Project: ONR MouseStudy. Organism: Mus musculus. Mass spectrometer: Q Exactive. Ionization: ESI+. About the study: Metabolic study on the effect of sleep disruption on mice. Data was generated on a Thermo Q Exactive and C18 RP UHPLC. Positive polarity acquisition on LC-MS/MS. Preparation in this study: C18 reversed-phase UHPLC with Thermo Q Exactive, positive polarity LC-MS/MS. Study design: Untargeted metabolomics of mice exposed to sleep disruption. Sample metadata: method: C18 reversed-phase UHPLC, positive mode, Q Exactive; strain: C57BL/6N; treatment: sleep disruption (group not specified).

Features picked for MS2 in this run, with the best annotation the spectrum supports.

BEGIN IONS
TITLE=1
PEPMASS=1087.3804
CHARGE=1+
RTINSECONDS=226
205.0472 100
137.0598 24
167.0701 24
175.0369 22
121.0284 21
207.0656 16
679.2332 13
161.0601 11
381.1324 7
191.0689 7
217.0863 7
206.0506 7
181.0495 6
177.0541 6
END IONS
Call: Unknown.

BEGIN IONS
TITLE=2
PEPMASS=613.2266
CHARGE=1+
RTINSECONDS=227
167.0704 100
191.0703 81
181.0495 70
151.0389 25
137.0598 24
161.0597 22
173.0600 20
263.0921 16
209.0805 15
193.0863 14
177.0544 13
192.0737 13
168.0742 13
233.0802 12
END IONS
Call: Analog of HDPP-syringaresinol (COc1cc(C(=O)C(CO)Oc2c(OC)cc(C3OCC4C(c5cc(OC)c(O)c(OC)c5)OCC34)cc2OC)cc(OC)c1O); mass difference -30.0106, -CH2O. Likely C32H36O12, observed as [M+H]+. The scaffold is a hypothesis.
Annotated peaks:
- m/z 137.0598 C8H9O2+
- m/z 151.0389 C8H7O3+
- m/z 161.0597 C10H9O2+
- m/z 167.0704 C9H11O3+
- m/z 173.0600 C11H9O2+
- m/z 177.0544 C10H9O3+
- m/z 181.0495 C9H9O4+
- m/z 191.0703 C11H11O3+
- m/z 193.0863 C11H13O3+
- m/z 209.0805 C11H13O4+
- m/z 233.0802 C13H13O4+
- m/z 263.0921 C14H15O5+

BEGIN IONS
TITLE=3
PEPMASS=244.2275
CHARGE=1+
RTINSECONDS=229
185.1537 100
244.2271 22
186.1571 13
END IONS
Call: Ion C14H30NO2+, likely [M]+ of C14H30NO2; structure open. Estimated probability 0.97.
Possible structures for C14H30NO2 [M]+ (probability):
- trimethyl(2-nonanoyloxyethyl)azanium, CCCCCCCCC(=O)OCC[N+](C)(C)C (in silico): 0.23
- other: 0.77
Annotated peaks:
- m/z 185.1537 C11H21O2+ (C3H9N lost)
- m/z 244.2271 C14H30NO2+ (precursor)

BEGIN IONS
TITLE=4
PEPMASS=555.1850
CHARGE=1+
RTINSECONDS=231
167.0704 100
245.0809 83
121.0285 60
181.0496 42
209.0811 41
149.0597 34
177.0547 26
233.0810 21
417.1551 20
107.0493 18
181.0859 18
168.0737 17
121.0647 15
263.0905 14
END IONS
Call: Ion C29H31O11+, likely [M+H]+ of C29H30O11; structure open. Estimated probability 0.94.
Annotated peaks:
- m/z 107.0493 C7H7O+
- m/z 121.0285 C7H5O2+
- m/z 121.0647 C8H9O+
- m/z 149.0597 C9H9O2+
- m/z 167.0704 C9H11O3+
- m/z 177.0547 C10H9O3+
- m/z 181.0496 C9H9O4+
- m/z 181.0859 C10H13O3+
- m/z 209.0811 C11H13O4+
- m/z 233.0810 C13H13O4+
- m/z 245.0809 C14H13O4+
- m/z 263.0905 C14H15O5+
- m/z 417.1551 C22H25O8+ (C7H6O3 lost)

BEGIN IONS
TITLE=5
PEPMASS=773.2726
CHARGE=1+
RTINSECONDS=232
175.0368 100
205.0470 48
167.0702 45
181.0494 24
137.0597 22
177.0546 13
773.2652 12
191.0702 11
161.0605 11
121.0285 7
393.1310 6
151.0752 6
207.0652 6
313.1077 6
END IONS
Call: Unknown.

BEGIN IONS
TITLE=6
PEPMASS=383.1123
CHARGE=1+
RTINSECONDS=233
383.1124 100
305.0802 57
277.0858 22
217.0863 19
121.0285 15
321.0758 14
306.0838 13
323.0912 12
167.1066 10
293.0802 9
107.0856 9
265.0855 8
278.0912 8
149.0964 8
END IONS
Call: Composition C21H19O7+; not identified further. Estimated probability 1.00.
Annotated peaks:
- m/z 107.0856 C8H11+
- m/z 121.0285 C7H5O2+
- m/z 149.0964 C10H13O+
- m/z 217.0863 C13H13O3+ (C8H6O4 lost)
- m/z 265.0855 C17H13O3+ (C4H6O4 lost)
- m/z 277.0858 C18H13O3+ (C3H6O4 lost)
- m/z 293.0802 C18H13O4+ (C3H6O3 lost)
- m/z 305.0802 C19H13O4+ (C2H6O3 lost)
- m/z 321.0758 C19H13O5+ (C2H6O2 lost)
- m/z 323.0912 C19H15O5+ (C2H4O2 lost)
- m/z 383.1124 C21H19O7+ (precursor)

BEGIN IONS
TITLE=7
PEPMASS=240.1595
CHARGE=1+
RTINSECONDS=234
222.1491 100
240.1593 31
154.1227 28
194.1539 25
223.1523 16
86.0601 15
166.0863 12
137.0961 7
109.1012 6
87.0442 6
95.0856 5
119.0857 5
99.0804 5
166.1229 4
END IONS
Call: Ion C13H22NO3+, likely [M+H]+ of C13H21NO3; structure open. Estimated probability 0.80.
Annotated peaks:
- m/z 86.0601 C4H8NO+ (C9H14O2 lost)
- m/z 87.0442 C4H7O2+ (C9H15NO lost)
- m/z 95.0856 C7H11+ (C6H11NO3 lost)
- m/z 99.0804 C6H11O+ (C7H11NO2 lost)
- m/z 109.1012 C8H13+ (C5H9NO3 lost)
- m/z 119.0857 C9H11+ (C4H11NO3 lost)
- m/z 137.0961 C9H13O+ (C4H9NO2 lost)
- m/z 154.1227 C9H16NO+ (C4H6O2 lost)
- m/z 166.0863 C9H12NO2+ (C4H10O lost)
- m/z 166.1229 C10H16NO+ (C3H6O2 lost)
- m/z 194.1539 C12H20NO+ (CH2O2 lost)
- m/z 222.1491 C13H20NO2+ (H2O lost)
- m/z 240.1593 C13H22NO3+ (precursor)

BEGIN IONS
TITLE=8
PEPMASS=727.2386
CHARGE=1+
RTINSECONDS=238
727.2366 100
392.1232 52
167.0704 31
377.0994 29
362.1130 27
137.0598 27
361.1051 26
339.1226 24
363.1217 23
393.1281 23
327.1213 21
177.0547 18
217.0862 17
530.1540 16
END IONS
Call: Ion C38H40NaO13+, likely [M+Na]+ of C38H40O13; structure open. Estimated probability 0.94.
Annotated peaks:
- m/z 137.0598 C8H9O2+
- m/z 167.0704 C9H11O3+
- m/z 177.0547 C10H9O3+
- m/z 217.0862 C13H13O3+
- m/z 339.1226 C20H19O5+
- m/z 361.1051 C20H18NaO5+
- m/z 377.0994 C20H18NaO6+
- m/z 392.1232 C21H21NaO6+•
- m/z 530.1540 C28H27NaO9+•
- m/z 727.2366 C38H40NaO13+ (precursor)

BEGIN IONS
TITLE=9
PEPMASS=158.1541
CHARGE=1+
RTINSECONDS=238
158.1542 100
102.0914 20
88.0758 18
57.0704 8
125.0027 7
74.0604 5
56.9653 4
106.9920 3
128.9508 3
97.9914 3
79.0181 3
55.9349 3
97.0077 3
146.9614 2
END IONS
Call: Ion C9H20NO+, likely [M+H]+ of C9H19NO; structure open. Estimated probability 0.92.
Annotated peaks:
- m/z 57.0704 C4H9+ (C5H11NO lost)
- m/z 74.0604 C3H8NO+ (C6H12 lost)
- m/z 88.0758 C4H10NO+ (C5H10 lost)
- m/z 102.0914 C5H12NO+ (C4H8 lost)
- m/z 158.1542 C9H20NO+ (precursor)

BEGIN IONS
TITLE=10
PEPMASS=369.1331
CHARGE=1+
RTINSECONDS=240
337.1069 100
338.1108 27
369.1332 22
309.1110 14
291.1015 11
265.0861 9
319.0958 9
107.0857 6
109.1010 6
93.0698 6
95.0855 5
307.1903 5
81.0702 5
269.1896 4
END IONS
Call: Composition C21H21O6+; not identified further. Estimated probability 0.99.
Annotated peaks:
- m/z 81.0702 C6H9+
- m/z 93.0698 C7H9+
- m/z 95.0855 C7H11+
- m/z 107.0857 C8H11+
- m/z 109.1010 C8H13+
- m/z 265.0861 C17H13O3+ (C4H8O3 lost)
- m/z 291.1015 C19H15O3+ (C2H6O3 lost)
- m/z 309.1110 C19H17O4+ (C2H4O2 lost)
- m/z 319.0958 C20H15O4+ (CH6O2 lost)
- m/z 337.1069 C20H17O5+ (CH4O lost)
- m/z 369.1332 C21H21O6+ (precursor)

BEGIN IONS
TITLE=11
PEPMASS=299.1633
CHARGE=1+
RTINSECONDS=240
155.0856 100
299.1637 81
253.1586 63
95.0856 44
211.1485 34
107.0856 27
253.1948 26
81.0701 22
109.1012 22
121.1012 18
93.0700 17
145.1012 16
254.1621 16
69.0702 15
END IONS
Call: Composition C19H23O3+; not identified further. Estimated probability 1.00.
Annotated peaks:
- m/z 69.0702 C5H9+
- m/z 81.0701 C6H9+
- m/z 93.0700 C7H9+
- m/z 95.0856 C7H11+
- m/z 107.0856 C8H11+ (C11H12O3 lost)
- m/z 109.1012 C8H13+ (C11H10O3 lost)
- m/z 121.1012 C9H13+ (C10H10O3 lost)
- m/z 145.1012 C11H13+ (C8H10O3 lost)
- m/z 155.0856 C12H11+ (C7H12O3 lost)
- m/z 211.1485 C16H19+ (C3H4O3 lost)
- m/z 253.1586 C18H21O+ (CH2O2 lost)
- m/z 299.1637 C19H23O3+ (precursor)

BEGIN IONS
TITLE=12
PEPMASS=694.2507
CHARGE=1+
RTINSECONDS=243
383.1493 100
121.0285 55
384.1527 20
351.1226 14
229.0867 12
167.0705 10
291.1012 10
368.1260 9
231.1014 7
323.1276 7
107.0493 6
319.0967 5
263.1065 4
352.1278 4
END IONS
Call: Ion C36H40NO13+, likely [M+NH4]+ of C36H36O13; structure open. Estimated probability 0.93.
Annotated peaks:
- m/z 107.0493 C7H7O+
- m/z 121.0285 C7H5O2+
- m/z 167.0705 C9H11O3+
- m/z 229.0867 C14H13O3+
- m/z 231.1014 C14H15O3+
- m/z 263.1065 C18H15O2+
- m/z 291.1012 C19H15O3+
- m/z 319.0967 C20H15O4+
- m/z 323.1276 C20H19O4+
- m/z 351.1226 C21H19O5+
- m/z 383.1493 C22H23O6+
